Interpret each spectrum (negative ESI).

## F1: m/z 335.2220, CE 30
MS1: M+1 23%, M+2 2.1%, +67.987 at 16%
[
[57.035:329] [C3H5O-]
[58.006:288]
[59.014:985] [C2H3O2-]
[83.050:240] [C5H7O-]
[97.066:442] [C6H9O-]
[109.066:328] [C7H9O-]
[111.045:222] [C6H7O2-]
[111.081:538] [C7H11O-]
[127.076:258] [C7H11O2-]
[141.055:954] [C7H9O3-]
[155.071:1000] [C8H11O3-]
[163.148:682] [C12H19-]
[175.149:480] [C13H19-]
[255.211:317] [C19H27- (CH4O4 lost)]
[273.222:327] [C19H29O- (CH2O3 lost)]
[291.232:436] [C19H31O2- (CO2 lost)]
[317.211:546] [C20H29O3- (H2O lost)]
[335.223:433] [precursor]
]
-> Composition C20H31O4-; not identified further. Likely class: Fatty Acyls. Observed at 336 s.

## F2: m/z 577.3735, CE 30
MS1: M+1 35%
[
[69.893:7]
[71.014:8] [C3H3O2-]
[75.009:82] [C2H3O3-]
[85.029:40] [C4H5O2-]
[100.933:8]
[113.024:55] [C5H5O3-]
[116.929:8]
[117.097:5]
[129.019:12] [C5H5O4-]
[157.014:16] [C6H5O5-]
[175.024:10] [C6H7O6-]
[407.308:11]
[439.299:21]
[469.312:13]
[509.358:17]
[539.354:13]
[559.354:14]
[577.373:1000] [precursor]
]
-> Likely formula C33H54O8 ([M-H]-, ion C33H53O8-). Likely class: Steroids and steroid derivatives. Observed at 335 s.
Possible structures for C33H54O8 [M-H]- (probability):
- 5% CC(C)CC(=O)CC(C)C1CCC2C3CCC4CC(OC5OC(C(=O)O)C(O)C(O)C5O)CCC4(C)C3CCC12C
- 5% CC(CCCC(C)(C)O)C1CCC2C3CC=C4CC(OC5OC(C(=O)O)C(O)C(O)C5O)CCC4(C)C3CCC12C (in silico)
- 90% other

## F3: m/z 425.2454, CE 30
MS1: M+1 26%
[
[152.994:87]
[381.279:222]
[389.268:1000] [C24H37O4- (HCl lost)]
]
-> Composition C24H38ClO4-; not identified further. Observed at 332 s.

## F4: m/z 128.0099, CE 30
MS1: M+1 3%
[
[41.998:474] [CNO- (C2H2N2O2 lost)]
[44.998:15]
[84.938:163]
[85.004:126] [C2HN2O2- (HNCO lost)]
[85.029:28]
[128.010:1000] [precursor]
]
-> Composition C3H2N3O3-; not identified further. Observed at 336 s.

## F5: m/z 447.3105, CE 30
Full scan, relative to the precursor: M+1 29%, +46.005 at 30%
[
[124.007:17]
[225.147:7]
[383.294:10] [C26H39O2- (CH2O2 + H2O lost)]
[385.311:50] [C26H41O2- (CH2O3 lost)]
[403.320:128] [C26H43O3- (CO2 lost)]
[421.329:67]
[429.299:12] [C27H41O4- (H2O lost)]
[447.310:1000] [precursor]
]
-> Likely formula C27H44O5 ([M-H]-, ion C27H43O5-). Likely class: Steroids and steroid derivatives. Observed at 335 s.

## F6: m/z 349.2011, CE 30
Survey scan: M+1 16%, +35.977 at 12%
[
[59.014:139] [C2H3O2-]
[71.014:61] [C3H3O2-]
[80.965:77]
[83.050:34]
[95.050:61] [C6H7O-]
[99.045:35]
[107.050:38]
[109.066:410] [C7H9O-]
[111.045:1000] [C6H7O2-]
[133.066:35]
[135.045:57] [C8H7O2-]
[135.081:302] [C9H11O-]
[137.061:42] [C8H9O2-]
[153.055:492] [C8H9O3-]
[153.128:57] [C10H17O-]
[176.084:191] [C11H12O2-•]
[287.201:65] [C19H27O2- (CH2O3 lost)]
[349.203:90] [precursor]
]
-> Likely formula C20H30O5 ([M-H]-, ion C20H29O5-). Observed at 326 s.

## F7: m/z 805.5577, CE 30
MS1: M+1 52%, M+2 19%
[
[255.233:16] [C16H31O2-]
[281.248:25] [C18H33O2-]
[282.251:8]
[391.283:68] [C24H39O4-]
[413.267:21] [C24H38NaO4-]
[469.297:5]
[805.557:1000] [precursor]
]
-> Composition C48H78NaO8-; not identified further. Another ion of the same compound would help confirm this. Observed at 327 s.

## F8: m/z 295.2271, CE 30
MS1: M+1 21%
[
[96.960:5]
[134.894:61]
[169.123:21] [C10H17O2-]
[179.144:5] [C12H19O-]
[197.118:11] [C11H17O3- (C7H14 lost)]
[249.134:15]
[251.236:10]
[276.820:12]
[277.216:102] [C18H29O2- (H2O lost)]
[277.819:6]
[295.227:1000] [precursor]
]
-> Composition C18H31O3-; not identified further. Observed at 333 s.

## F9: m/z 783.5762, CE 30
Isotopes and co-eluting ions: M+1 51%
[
[391.283:1000] [C24H39O4-]
[392.287:48]
]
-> Composition C48H79O8-; not identified further. Observed at 326 s.

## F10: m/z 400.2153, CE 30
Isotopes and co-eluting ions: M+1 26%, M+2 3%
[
[124.007:1000] [C2H6NO3S-]
[284.245:33]
[400.214:718] [precursor]
]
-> Tentative composition C20H34NO5S-. Observed at 329 s.

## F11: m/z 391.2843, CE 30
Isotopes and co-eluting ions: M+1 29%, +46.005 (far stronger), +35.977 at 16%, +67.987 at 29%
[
[152.995:6]
[255.232:52] [C16H31O2-]
[391.283:1000] [precursor]
]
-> Composition C24H39O4-; not identified further. Possibly formed in the source. Observed at 326 s.

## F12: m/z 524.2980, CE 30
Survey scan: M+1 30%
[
[78.959:116] [O3P-]
[152.995:1000] [C3H6O5P-]
[171.006:46] [C3H8O6P-]
[437.266:414] [C21H42O7P- (C3H5NO2 lost)]
]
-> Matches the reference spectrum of LPS 18:0: C24H48NO9P, ion [M-H]-. Observed at 332 s.

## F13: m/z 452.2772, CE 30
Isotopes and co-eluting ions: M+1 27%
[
[196.038:131] [C5H11NO5P-]
[197.041:34]
[255.232:591] [C16H31O2-]
[256.235:1000]
[407.279:110]
]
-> lysophosphatidylethanolamine; LPE 16:0; C21H44NO7P; [M-H]-. Observed at 338 s.

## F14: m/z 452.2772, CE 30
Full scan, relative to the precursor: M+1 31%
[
[120.960:40]
[255.232:611] [C16H31O2-]
[256.236:1000]
[407.279:243]
]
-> Lipid: LPE 16:0 (C21H44NO7P, [M-H]-). Observed at 333 s.

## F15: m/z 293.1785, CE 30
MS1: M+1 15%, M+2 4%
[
[63.039:6]
[96.960:69] [HO4S-]
[220.147:5]
[221.154:27] [C14H21O2- (H8O2S lost)]
[235.083:6]
[236.104:31]
[275.149:22]
[275.200:6]
[293.178:1000] [precursor]
]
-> Likely formula C14H30O4S ([M-H]-, ion C14H29O4S-). Observed at 326 s.
Possible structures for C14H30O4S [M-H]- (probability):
- 30% Myristyl sulfate, CCCCCCCCCCCCCCOS(=O)(=O)O
- 5% sodium-tetradecyl-sulfate, CCCCC(CC)CCC(CC(C)C)OS(=O)(=O)O
- 65% other

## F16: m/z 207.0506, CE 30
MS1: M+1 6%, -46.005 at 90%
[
[59.014:142] [C2H3O2-]
[73.029:327] [C3H5O2-]
[89.024:108] [C3H5O3-]
[125.873:295]
[127.870:416]
[133.050:110] [C5H9O4- (C2H2O3 lost)]
[161.046:1000] [C6H9O5- (CH2O2 lost)]
[162.838:98]
[163.846:234]
]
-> Composition C7H11O7-; not identified further. Observed at 335 s.

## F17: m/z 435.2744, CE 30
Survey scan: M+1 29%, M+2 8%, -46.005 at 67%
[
[78.959:34]
[99.925:80]
[100.934:41]
[116.928:48]
[152.996:84]
[389.269:1000] [C24H37O4- (CH2O2 lost)]
]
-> Composition C25H39O6-; not identified further. Observed at 325 s.

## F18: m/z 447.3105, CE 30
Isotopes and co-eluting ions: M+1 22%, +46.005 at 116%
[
[124.007:7]
[207.139:7] [C13H19O2-]
[383.295:6] [C26H39O2- (CH2O2 + H2O lost)]
[385.310:75] [C26H41O2- (CH2O3 lost)]
[403.321:155] [C26H43O3- (CO2 lost)]
[404.325:5]
[421.329:11]
[447.310:1000] [precursor]
]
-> Composition C27H43O5-; not identified further. Observed at 326 s.

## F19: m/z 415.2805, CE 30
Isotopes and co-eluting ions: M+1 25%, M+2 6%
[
[74.025:186] [C2H4NO2-]
[87.056:101] [C3H7N2O-]
[99.056:251] [C4H7N2O-]
[104.035:123] [C3H6NO3-]
[116.035:75] [C4H6NO3-]
[117.067:90] [C4H9N2O2-]
[129.067:189] [C5H9N2O2-]
[131.046:68] [C4H7N2O3-]
[141.067:635] [C6H9N2O2-]
[159.077:191] [C6H11N2O3-]
[173.056:558] [C6H9N2O4-]
[203.067:41] [C7H11N2O5-]
[310.238:55] [C18H32NO3-]
[328.248:143] [C18H34NO4- (C3H5NO2 lost)]
[367.258:85] [C20H35N2O4- (CH4O2 lost)]
[385.270:1000] [C20H37N2O5- (CH2O lost)]
[397.270:48] [C21H37N2O5- (H2O lost)]
[415.280:681] [precursor]
]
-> Likely formula C21H40N2O6 ([M-H]-, ion C21H39N2O6-). Observed at 330 s.
Possible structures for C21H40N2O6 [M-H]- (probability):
- 15% CCCCCCCCCCCCCC(O)CC(=O)NCC(=O)NC(CO)C(=O)O (in silico)
- 3% CC(C)CCCCCCCCCCC(O)CC(=O)NCC(=O)NC(CO)C(=O)O (in silico)
- 82% other

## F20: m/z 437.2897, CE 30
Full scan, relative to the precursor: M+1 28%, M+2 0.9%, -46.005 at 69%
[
[152.996:46]
[391.284:1000] [C24H39O4- (CH2O2 lost)]
[392.288:31]
]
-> Composition C25H41O6-; not identified further. Observed at 333 s.

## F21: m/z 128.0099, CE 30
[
[41.998:299] [CNO- (C2H2N2O2 lost)]
[44.998:9]
[84.939:208]
[85.004:128] [C2HN2O2- (HNCO lost)]
[85.029:42]
[99.926:9]
[128.010:1000] [precursor]
]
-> Composition C3H2N3O3-; not identified further. Observed at 332 s.

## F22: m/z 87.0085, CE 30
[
[43.019:85] [C2H3O- (CO2 lost)]
[63.966:22]
[75.943:21]
[87.009:1000] [precursor]
]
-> Composition C3H3O3-; not identified further. Observed at 336 s.

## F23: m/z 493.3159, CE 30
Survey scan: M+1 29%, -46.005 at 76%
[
[96.960:57]
[152.995:40]
[403.321:55] [C26H43O3- (C2H2O4 lost)]
[447.310:1000] [C27H43O5- (CH2O2 lost)]
[448.315:46]
]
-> Composition C28H45O7-; not identified further. Observed at 325 s.

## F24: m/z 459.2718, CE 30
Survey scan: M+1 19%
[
[51.031:41]
[100.933:23]
[330.191:28]
[391.284:580] [C24H39O4- (CHNaO2 lost)]
[392.287:32]
[413.262:30]
[415.319:23]
[459.270:1000] [precursor]
]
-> Composition C25H40NaO6-; not identified further. Another ion of the same compound would help confirm this. Observed at 327 s.

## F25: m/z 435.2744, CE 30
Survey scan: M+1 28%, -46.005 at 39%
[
[389.268:1000] [C24H37O4- (CH2O2 lost)]
[390.271:35]
[407.278:35]
]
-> Composition C25H39O6-; not identified further. Likely class: Steroids and steroid derivatives. Observed at 330 s.

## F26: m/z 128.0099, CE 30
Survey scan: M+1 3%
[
[41.998:303] [CNO- (C2H2N2O2 lost)]
[84.939:156]
[85.004:126] [C2HN2O2- (HNCO lost)]
[85.029:35]
[128.010:1000] [precursor]
]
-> Composition C3H2N3O3-; not identified further. Observed at 328 s.

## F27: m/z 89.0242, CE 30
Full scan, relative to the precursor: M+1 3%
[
[41.003:21] [C2HO- (CH4O2 lost)]
[43.019:157] [C2H3O- (CH2O2 lost)]
[48.006:7]
[59.014:53] [C2H3O2- (CH2O lost)]
[71.014:11] [C3H3O2- (H2O lost)]
[89.024:1000] [precursor]
]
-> Composition C3H5O3-; not identified further. Observed at 336 s.

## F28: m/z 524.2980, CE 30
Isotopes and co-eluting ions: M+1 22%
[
[78.959:134] [O3P-]
[152.995:1000] [C3H6O5P-]
[171.006:42] [C3H8O6P-]
[437.266:480] [C21H42O7P- (C3H5NO2 lost)]
[464.314:49]
]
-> C24H48NO9P, seen as [M-H]-: LPS 18:0. The spectrum gives chain length, not branching or attachment site. Observed at 336 s.

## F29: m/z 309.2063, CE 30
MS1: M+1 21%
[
[57.035:111] [C3H5O-]
[125.097:133] [C8H13O-]
[137.097:125] [C9H13O-]
[151.112:446] [C10H15O-]
[155.107:178] [C9H15O2-]
[165.128:448] [C11H17O-]
[171.102:339] [C9H15O3-]
[181.123:617] [C11H17O2-]
[185.118:474] [C10H17O3-]
[191.108:180] [C12H15O2-]
[209.118:964] [C12H17O3-]
[211.134:162] [C12H19O3- (C6H10O lost)]
[247.207:243] [C17H27O- (CH2O3 lost)]
[263.200:159] [C17H27O2- (CH2O2 lost)]
[265.216:198] [C17H29O2- (CO2 lost)]
[281.211:185] [C17H29O3- (CO lost)]
[291.196:1000] [C18H27O3- (H2O lost)]
[309.209:308] [precursor]
]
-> Composition C18H29O4-; not identified further. Observed at 335 s.

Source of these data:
Organism: Mus musculus
Mass spectrometer: Thermo Orbitrap Exploris 120
Sample: treatment: sodium fluoride (gavage); extract: 80% methanol-water; time: 8 weeks; dose: 12 mg/kg; material: ileal contents; strain: C57BL/6J
Data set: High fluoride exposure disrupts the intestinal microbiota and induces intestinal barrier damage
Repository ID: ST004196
